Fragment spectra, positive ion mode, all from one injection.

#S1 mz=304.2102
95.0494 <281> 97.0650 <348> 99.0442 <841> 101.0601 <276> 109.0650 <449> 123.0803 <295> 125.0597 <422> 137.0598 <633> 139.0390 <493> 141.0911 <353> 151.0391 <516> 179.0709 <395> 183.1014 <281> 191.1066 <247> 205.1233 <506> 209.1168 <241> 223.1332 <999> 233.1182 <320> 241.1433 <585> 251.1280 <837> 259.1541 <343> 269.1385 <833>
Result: Ion formula C15H30NO5+; adduct and structure open. This ion alone may not settle the call. It comes off at 2.1 min.

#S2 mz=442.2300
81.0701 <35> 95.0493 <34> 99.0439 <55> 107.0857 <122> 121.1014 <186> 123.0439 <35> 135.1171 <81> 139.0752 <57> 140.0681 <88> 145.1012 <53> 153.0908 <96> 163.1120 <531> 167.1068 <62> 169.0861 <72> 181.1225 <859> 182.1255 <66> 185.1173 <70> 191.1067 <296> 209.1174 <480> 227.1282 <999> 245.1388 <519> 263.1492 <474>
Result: Fragment formulas: 245.1388 C12H21O5+, 227.1282 C12H19O4+, 181.1225 C11H17O2+, 163.1120 C11H15O+. C18H36NO11+; most likely C18H32O11 as [M+NH4]+. No structure assigned. It comes off at 2.2 min.

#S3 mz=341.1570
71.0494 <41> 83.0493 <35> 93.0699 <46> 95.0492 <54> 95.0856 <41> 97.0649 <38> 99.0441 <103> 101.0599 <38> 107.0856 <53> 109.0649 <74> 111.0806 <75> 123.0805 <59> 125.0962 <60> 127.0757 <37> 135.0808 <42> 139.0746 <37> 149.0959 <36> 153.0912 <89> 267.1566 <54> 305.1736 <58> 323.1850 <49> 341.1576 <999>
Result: C15H26NaO7+; most likely C15H26O7 as [M+Na]+. No structure assigned. This ion alone may not settle the call. It comes off at 2.7 min.

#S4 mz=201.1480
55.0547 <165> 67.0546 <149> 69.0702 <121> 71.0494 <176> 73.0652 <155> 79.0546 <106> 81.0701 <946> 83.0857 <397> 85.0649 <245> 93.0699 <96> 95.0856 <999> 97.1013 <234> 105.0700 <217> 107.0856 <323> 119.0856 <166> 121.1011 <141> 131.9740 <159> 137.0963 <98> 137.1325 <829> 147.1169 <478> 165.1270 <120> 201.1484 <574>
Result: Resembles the [M+H-H2O]+ spectrum of Brassylic acid (O=C(O)CCCCCCCCCCCC(=O)O, m/z 227.1642); the precursor differs by -C2H2. That gives C11H21O3+. The formula is firmer than the structure. It comes off at 3.7 min.

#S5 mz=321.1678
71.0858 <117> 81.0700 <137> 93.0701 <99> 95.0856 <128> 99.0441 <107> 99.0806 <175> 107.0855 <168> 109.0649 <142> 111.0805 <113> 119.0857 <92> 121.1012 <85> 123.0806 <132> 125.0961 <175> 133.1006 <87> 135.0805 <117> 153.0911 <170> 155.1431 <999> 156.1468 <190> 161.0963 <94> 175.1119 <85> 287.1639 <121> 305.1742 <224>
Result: Ion formula C16H26NaO5+; adduct and structure open. This ion alone may not settle the call. It comes off at 4.0 min.

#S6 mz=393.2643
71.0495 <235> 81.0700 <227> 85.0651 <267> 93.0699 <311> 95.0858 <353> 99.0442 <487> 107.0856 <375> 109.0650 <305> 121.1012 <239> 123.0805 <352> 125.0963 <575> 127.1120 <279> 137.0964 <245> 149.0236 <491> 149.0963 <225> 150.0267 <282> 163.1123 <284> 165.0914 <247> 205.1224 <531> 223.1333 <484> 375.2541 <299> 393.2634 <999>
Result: Ion formula probably C23H37O5+. It comes off at 4.5 min.

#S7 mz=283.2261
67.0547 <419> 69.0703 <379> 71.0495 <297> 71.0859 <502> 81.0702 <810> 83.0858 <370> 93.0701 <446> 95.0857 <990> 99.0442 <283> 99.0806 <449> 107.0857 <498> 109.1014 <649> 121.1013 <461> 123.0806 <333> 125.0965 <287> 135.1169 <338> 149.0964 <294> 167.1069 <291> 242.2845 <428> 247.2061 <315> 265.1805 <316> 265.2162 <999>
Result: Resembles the [M+H-H2O]+ spectrum of FA 16:1 (m/z 237.2213); the precursor differs by +CH2O2. Ion formula C17H31O3+. The link is tentative. It comes off at 4.6 min.

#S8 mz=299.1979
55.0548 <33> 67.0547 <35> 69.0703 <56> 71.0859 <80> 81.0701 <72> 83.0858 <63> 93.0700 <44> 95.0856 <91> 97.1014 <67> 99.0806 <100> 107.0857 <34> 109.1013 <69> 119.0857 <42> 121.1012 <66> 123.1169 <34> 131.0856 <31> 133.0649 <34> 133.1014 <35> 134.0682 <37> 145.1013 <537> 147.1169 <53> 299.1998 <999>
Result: Ion formula C18H28NaO2+; adduct and structure open. This ion alone may not settle the call. It comes off at 4.6 min.

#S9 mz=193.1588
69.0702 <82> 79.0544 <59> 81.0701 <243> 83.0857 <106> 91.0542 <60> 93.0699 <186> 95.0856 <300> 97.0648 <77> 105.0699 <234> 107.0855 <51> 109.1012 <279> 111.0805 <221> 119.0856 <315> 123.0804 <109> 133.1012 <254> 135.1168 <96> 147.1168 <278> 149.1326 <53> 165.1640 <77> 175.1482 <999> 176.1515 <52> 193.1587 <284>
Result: Fragments: 175.1482 C13H19+, 119.0856 C9H11+, 95.0856 C7H11+. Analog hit: FA 14:1 | [M+H-H2O]+ | delta -16.0313 | -CH4. Ion formula C13H21O+. Treat the relationship as a lead only. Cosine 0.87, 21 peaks. It comes off at 5.1 min.

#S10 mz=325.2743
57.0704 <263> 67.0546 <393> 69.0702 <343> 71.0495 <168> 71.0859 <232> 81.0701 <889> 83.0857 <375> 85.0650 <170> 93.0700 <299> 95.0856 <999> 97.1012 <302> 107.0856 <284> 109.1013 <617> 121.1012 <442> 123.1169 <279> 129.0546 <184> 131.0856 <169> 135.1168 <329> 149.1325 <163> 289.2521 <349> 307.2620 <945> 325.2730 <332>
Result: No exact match. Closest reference: FA 18:1 ([M+H]+ 283.2632), shifted by +42.0106 (+C2H2O). So [M+H]+ of C20H36O3. Treat the relationship as a lead only. It comes off at 5.1 min.

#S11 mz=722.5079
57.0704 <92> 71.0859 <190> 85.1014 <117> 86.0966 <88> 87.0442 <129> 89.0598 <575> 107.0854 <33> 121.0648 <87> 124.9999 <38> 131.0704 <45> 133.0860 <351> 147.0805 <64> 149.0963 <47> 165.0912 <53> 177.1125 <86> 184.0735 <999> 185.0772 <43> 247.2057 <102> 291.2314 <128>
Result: Level 4: C41H73NO7P+. It comes off at 5.4 min.

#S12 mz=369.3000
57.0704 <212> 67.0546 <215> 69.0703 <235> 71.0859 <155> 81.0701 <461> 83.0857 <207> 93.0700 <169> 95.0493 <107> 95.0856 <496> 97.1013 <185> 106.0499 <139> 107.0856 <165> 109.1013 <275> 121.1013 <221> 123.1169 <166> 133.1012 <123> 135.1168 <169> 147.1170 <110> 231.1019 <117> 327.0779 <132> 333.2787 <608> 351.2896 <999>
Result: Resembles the [M+H]+ spectrum of FA 20:3;O2 (m/z 339.2530); the precursor differs by +C2H6. Ion C22H41O4+, neutral C22H40O4. The scaffold is a hypothesis. It comes off at 5.5 min.

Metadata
Organism: Homo sapiens
Mass spectrometer: Q Exactive
Clinical group: healthy
Extract: ethanol-water (9:1)
Material: arm skin
Method: C18 positive ESI, Q Exactive
Data set: Amerindians UrbanizationGradient
